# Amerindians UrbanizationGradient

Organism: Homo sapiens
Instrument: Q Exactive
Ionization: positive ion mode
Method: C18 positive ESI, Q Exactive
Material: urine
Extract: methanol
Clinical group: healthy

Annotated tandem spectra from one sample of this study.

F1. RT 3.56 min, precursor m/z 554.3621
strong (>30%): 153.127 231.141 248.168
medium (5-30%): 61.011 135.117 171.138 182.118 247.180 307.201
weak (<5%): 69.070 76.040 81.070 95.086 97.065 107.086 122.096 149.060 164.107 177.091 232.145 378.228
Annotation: Unknown.

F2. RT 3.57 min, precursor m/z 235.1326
strong (>30%): 69.070 [C5H9+ (loss of C9H10O3)] 71.086 [C5H11+ (loss of C9H8O3)] 81.070 [C6H9+ (loss of C8H10O3)] 93.070 [C7H9+ (loss of C7H10O3)] 95.086 [C7H11+ (loss of C7H8O3)] 99.080 [C6H11O+ (loss of C8H8O2)] 105.070 [C8H9+ (loss of C6H10O3)] 107.086 [C8H11+ (loss of C6H8O3)] 109.065 [C7H9O+ (loss of C7H10O2)] 109.101 [C8H13+ (loss of C6H6O3)] 119.086 [C9H11+ (loss of C5H8O3)] 133.101 [C10H13+ (loss of C4H6O3)] 135.117 [C10H15+ (loss of C4H4O3)] 137.060 [C8H9O2+ (loss of C6H10O)] 147.117 [C11H15+ (loss of C3H4O3)] 151.075 [C9H11O2+ (loss of C5H8O)] 161.132 [C12H17+ (loss of C2H2O3)] 175.075 [C11H11O2+ (loss of C3H8O)] 189.128 [C13H17O+ (loss of CH2O2)] 189.164 207.138 [C13H19O2+ (loss of CO)] 235.133 [C14H19O3+ precursor]
Annotation: The ion is C14H19O3+. (p = 1.00)

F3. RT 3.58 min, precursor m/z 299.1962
strong (>30%): 84.045 [C4H6NO+] 129.066 [C5H9N2O2+ (loss of C10H18O2)] 130.050 [C5H8NO3+ (loss of C10H19NO)] 147.076 [C5H11N2O3+ (loss of C10H16O)]
medium (5-30%): 69.070 [C5H9+] 83.061 [C4H7N2+] 83.086 [C6H11+] 85.029 [C4H5O2+] 93.070 [C7H9+] 95.086 [C7H11+] 97.065 [C6H9O+] 101.071 [C4H9N2O+ (loss of C11H18O3)] 107.086 [C8H11+ (loss of C7H16N2O4)] 135.117 [C10H15+ (loss of C5H12N2O4)] 153.127 [C10H17O+ (loss of C5H10N2O3)] 170.154 [C10H20NO+ (loss of C5H7NO3)] 299.197 [C15H27N2O4+ precursor]
weak (<5%): 79.054 81.070 [C6H9+] 109.101 131.053 282.169
Annotation: The ion is C15H27N2O4+. Likely class: Carboxylic acids and derivatives. (p = 1.00)

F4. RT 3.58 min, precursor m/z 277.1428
strong (>30%): 165.091 [C10H13O2+ (loss of C6H8O2)] 231.138 [C15H19O2+ (loss of CH2O2)] 241.122 [C16H17O2+ (loss of 2 H2O)] 259.133 [C16H19O3+ (loss of H2O)]
medium (5-30%): 81.070 [C6H9+ (loss of C10H12O4)] 93.070 [C7H9+ (loss of C9H12O4)] 139.075 [C8H11O2+ (loss of C8H10O2)] 151.075 [C9H11O2+ (loss of C7H10O2)] 175.112 [C12H15O+ (loss of C4H6O3)] 177.091 [C11H13O2+ (loss of C5H8O2)] 185.133 [C14H17+ (loss of C2H4O4)] 189.091 [C12H13O2+ (loss of C4H8O2)] 189.127 [C13H17O+ (loss of C3H4O3)] 203.107 [C13H15O2+ (loss of C3H6O2)] 203.143 [C14H19O+ (loss of C2H2O3)] 213.127 [C15H17O+ (loss of CH2O2 + H2O)] 215.107 [C14H15O2+ (loss of C2H6O2)] 217.123 [C14H17O2+ (loss of C2H4O2)] 226.099 232.142 260.136 277.143 [C16H21O4+ precursor]
Annotation: C16H21O4+; most likely C16H20O4 as [M+H]+. No structure assigned. (p = 0.85).
Ranked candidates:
- CC1=C(C)C(=O)C(CCC2(C)CCC(=O)O2)=C(C)C1=O as [M+H]+ (0.21)
- CC(=CCC1=C(C)C(=O)C(C)=C(C)C1=O)CCC(=O)O as [M+H]+ (0.16)
- Tocopheronic acid, CC1=C(C)C(=O)C(CCC(C)(O)CCC(=O)O)=C(C)C1=O as [M+H-H2O]+ (0.07)
- other (0.56)

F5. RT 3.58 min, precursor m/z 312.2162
strong (>30%): 85.029 [C4H5O2+] 312.216 [C17H30NO4+ precursor]
medium (5-30%): 60.081 [C3H10N+] 81.070 [C6H9+] 123.117 [C9H15+ (loss of C8H15NO4)] 151.112 [C10H15O+ (loss of C7H15NO3)] 253.143 [C14H21O4+ (loss of C3H9N)]
weak (<5%): 67.055 95.049 109.101 133.101 144.102 169.122
Annotation: CAR 10:2, C17H29NO4, [M+H]+; acylcarnitine by its class-specific fragments.

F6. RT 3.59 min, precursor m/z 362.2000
strong (>30%): 122.027 [C3H8NO2S+] 123.117 [C9H15+] 125.060 [C7H9O2+] 344.189 [C17H30NO4S+ (loss of H2O)]
medium (5-30%): 57.070 [C4H9+] 69.070 [C5H9+] 81.070 [C6H9+] 93.070 [C7H9+] 95.085 [C7H11+] 97.065 [C6H9O+] 107.086 [C8H11+] 109.065 [C7H9O+] 109.101 [C8H13+] 113.060 [C6H9O2+] 121.101 [C9H13+] 124.076 [C7H10NO+] 127.112 [C8H15O+] 151.112 [C10H15O+] 177.164 [C13H21+ (loss of C4H11NO5S)] 223.170 [C14H23O2+ (loss of C3H9NO3S)] 280.172 [C16H26NOS+ (loss of CH6O4)] 326.179 [C17H28NO3S+ (loss of 2 H2O)]
Annotation: Tentative composition C17H32NO5S+. (p = 0.50)

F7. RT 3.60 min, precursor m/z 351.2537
strong (>30%): 81.070 [C6H9+] 83.086 [C6H11+] 93.070 [C7H9+] 95.086 [C7H11+] 105.070 [C8H9+] 107.086 [C8H11+] 119.086 [C9H11+] 121.101 [C9H13+] 133.101 [C10H13+] 135.117 [C10H15+] 141.018 [C6H5O4+] 145.101 [C11H13+] 147.117 [C11H15+] 159.117 [C12H15+ (loss of C9H20O4)] 279.210 [C21H27+ (loss of H8O4)] 297.221 [C21H29O+ (loss of 3 H2O)] 315.232 [C21H31O2+ (loss of 2 H2O)]
medium (5-30%): 109.101 [C8H13+] 131.086 [C10H11+] 161.133 [C12H17+ (loss of C9H18O4)] 255.211 [C19H27+ (loss of C2H8O4)] 315.195
Annotation: C21H35O4+; most likely C21H34O4 as [M+H]+. No structure assigned. (p = 0.90).
Ranked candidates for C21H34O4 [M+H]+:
- 3alpha,20alpha,21-Trihydroxy-5beta-pregnane-11-one, CC12CC(=O)C3C(CCC4CC(O)CCC43C)C1CCC2C(O)CO (0.30)
- Pregnanetriolone, CC(O)C1(O)CCC2C3CCC4CC(O)CCC4(C)C3C(=O)CC21C (0.07)
- other (0.63)

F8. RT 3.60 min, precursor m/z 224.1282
strong (>30%): 55.055 [C4H7+ (loss of C8H11NO3)] 79.054 [C6H7+ (loss of C6H11NO3)] 93.070 [C7H9+ (loss of C5H9NO3)] 121.101 [C9H13+ (loss of C3H5NO3)] 131.086 [C10H11+ (loss of C2H7NO3)] 149.096 [C10H13O+ (loss of C2H5NO2)]
medium (5-30%): 55.018 [C3H3O+ (loss of C9H15NO2)] 67.055 [C5H7+ (loss of C7H11NO3)] 69.034 [C4H5O+ (loss of C8H13NO2)] 76.040 [C2H6NO2+ (loss of C10H12O)] 81.070 [C6H9+ (loss of C6H9NO3)] 91.054 [C7H7+ (loss of C5H11NO3)] 95.049 [C6H7O+ (loss of C6H11NO2)] 105.070 [C8H9+ (loss of C4H9NO3)] 107.049 [C7H7O+ (loss of C5H11NO2)] 107.086 [C8H11+ (loss of C4H7NO3)] 178.123 [C11H16NO+ (loss of CH2O2)] 224.128 [C12H18NO3+ precursor]
weak (<5%): 71.049 [C4H7O+ (loss of C8H11NO2)] 83.049 [C5H7O+ (loss of C7H11NO2)] 94.073 122.105
Annotation: The ion is C12H18NO3+. Likely class: Carboxylic acids and derivatives. (p = 1.00)

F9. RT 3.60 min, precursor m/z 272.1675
strong (>30%): 67.055 [C5H7+] 81.070 [C6H9+ (loss of C8H17NO2S)] 85.011 [C4H5S+ (loss of C10H21NO2)] 93.070 [C7H9+ (loss of C7H17NO2S)] 95.086 [C7H11+ (loss of C7H15NO2S)] 107.086 [C8H11+ (loss of C6H15NO2S)] 109.101 [C8H13+ (loss of C6H13NO2S)] 115.058 [C6H11S+ (loss of C8H15NO2)] 127.021 [C6H7OS+ (loss of C8H19NO)] 135.117 [C10H15+ (loss of C4H11NO2S)] 145.032 [C6H9O2S+ (loss of C8H17N)] 149.133 [C11H17+ (loss of C3H9NO2S)] 195.120 [C12H19S+ (loss of C2H7NO2)] 195.138 [C12H19O2+ (loss of C2H7NS)] 255.141 [C14H23O2S+ (loss of NH3)]
medium (5-30%): 61.011 [C2H5S+] 79.054 [C6H7+ (loss of C8H19NO2S)] 133.101 [C10H13+ (loss of C4H13NO2S)] 159.117 [C12H15+ (loss of C2H11NO2S)] 161.133 [C12H17+ (loss of C2H9NO2S)] 177.127 [C12H17O+ (loss of C2H9NOS)] 219.138
Annotation: The ion is C14H26NO2S+. (p = 0.93)

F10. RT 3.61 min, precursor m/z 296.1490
strong (>30%): 55.055 [C4H7+] 79.054 [C6H7+] 93.070 [C7H9+] 121.101 [C9H13+ (loss of C6H9NO5)] 130.050 [C5H8NO3+ (loss of C10H14O2)]
medium (5-30%): 67.055 [C5H7+] 71.050 [C4H7O+] 81.070 [C6H9+] 84.045 [C4H6NO+] 91.054 [C7H7+] 95.049 [C6H7O+] 95.085 [C7H11+] 102.055 [C4H8NO2+ (loss of C11H14O3)] 105.070 [C8H9+ (loss of C7H13NO5)] 107.049 [C7H7O+ (loss of C8H15NO4)] 107.086 [C8H11+ (loss of C7H11NO5)] 119.086 [C9H11+ (loss of C6H11NO5)] 131.086 [C10H11+ (loss of C5H11NO5)] 148.060 [C5H10NO4+ (loss of C10H12O)] 149.096 [C10H13O+ (loss of C5H9NO4)]
weak (<5%): 55.018 [C3H3O+] 83.049 [C5H7O+]
Annotation: C15H22NO5+; most likely C15H21NO5 as [M+H]+. No structure assigned. (p = 0.91)

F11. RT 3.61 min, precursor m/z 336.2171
strong (>30%): 85.028 [C4H5O2+]
medium (5-30%): 60.081 [C3H10N+] 81.070 [C6H9+] 91.054 [C7H7+] 105.070 [C8H9+] 133.101 [C10H13+] 147.117 [C11H15+ (loss of C8H15NO4)] 336.217 [C19H30NO4+ precursor]
weak (<5%): 79.054 81.034 93.070 107.086 119.085 131.085 [C10H11+] 144.102 157.101 175.112 [C12H15O+ (loss of C7H15NO3)] 183.065 [C9H11O4+ (loss of C10H19N)] 277.143
Annotation: The ion is C19H30NO4+. Likely class: Fatty Acyls. (p = 1.00)

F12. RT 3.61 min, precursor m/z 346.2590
strong (>30%): 85.029 [C4H5O2+] 346.259 [C18H36NO5+ precursor]
medium (5-30%): 60.081 [C3H10N+] 145.050 [C6H9O4+] 164.071 [C9H10NO2+ (loss of C9H26O3)] 167.143 [C11H19O+ (loss of C7H17NO4)] 269.174 [C15H25O4+ (loss of C3H11NO)]
weak (<5%): 69.070 83.086 86.032 95.086 144.102 [C7H14NO2+] 149.133 165.074 247.169
Annotation: CAR 11:0;O, C18H35NO5, [M+H]+; acylcarnitine by its class-specific fragments. Only the carbons, unsaturation and extra oxygens of the chain are known.
